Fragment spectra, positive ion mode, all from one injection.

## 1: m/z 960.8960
575.5011	13	C37H67O4+
577.5143	1
603.5313	13	C39H71O4+
659.5950	5	C43H79O4+
661.6106	18	C43H81O4+
663.6274	15	C43H83O4+
687.6271	14	C45H83O4+
689.6436	1	C45H85O4+
960.8935	100	C61H118NO6+ precursor
Level 3: TG 58:2 | C61H114O6 | [M+NH4]+. Sum composition; the individual chains are not resolved. RT 685 s.

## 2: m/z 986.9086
601.5167	22	C39H69O4+
603.5307	2
687.6270	23	C45H83O4+
689.6401	22	C45H85O4+
969.8762	4
986.9078	100	C63H120NO6+ precursor
Level 3: TG 60:3 | C63H116O6 | [M+NH4]+. RT 685 s.

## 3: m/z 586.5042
88.1133	95
355.2886	6
383.3147	5	C23H43O4+
425.3641	13	C26H49O4+ (loss of C8H19NO2)
569.4287	9
586.5012	100	C34H68NO6+ precursor
Ion formula C34H68NO6+; adduct and structure open. Class: Glycerolipids. (p = 0.95). RT 687 s.

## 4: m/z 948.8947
549.4890	1	C35H65O4+
551.4824	1
563.4950	2	C35H65NO4+•
577.5175	11	C37H69O4+
577.5627	1
591.5247	2	C37H69NO4+•
605.5535	2	C39H73O4+
619.5479	1
647.6056	4
649.6097	13	C42H81O4+
651.5992	1
661.6030	1
661.6293	1
663.6332	1	C43H83O4+
675.6244	16
677.6392	2
703.6574	1	C46H87O4+
931.9006	1
948.8909	100	C60H118NO6+ precursor
Lipid: TG 57:1 (C60H114O6, [M+NH4]+). Only the total of carbons and double bonds is known. RT 691 s.

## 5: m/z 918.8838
369.3548	8
551.4964	4
575.5091	15
577.4979	4
589.5427	4
593.5712	3
603.5579	3
619.6039	70	C41H79O3+
621.6143	36	C41H81O3+
645.6163	71	C43H81O3+
647.6339	17	C43H83O3+
673.6419	7	C44H83NO3+•
883.5884	7
901.8334	11
901.8567	10	C59H113O5+ (loss of NH3)
901.8813	7
918.8873	100	C59H116NO5+ precursor
Best ion formula, uncertain: C59H116NO5+. RT 693 s.

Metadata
Method: positive mode
Run type: pooled QC
Project: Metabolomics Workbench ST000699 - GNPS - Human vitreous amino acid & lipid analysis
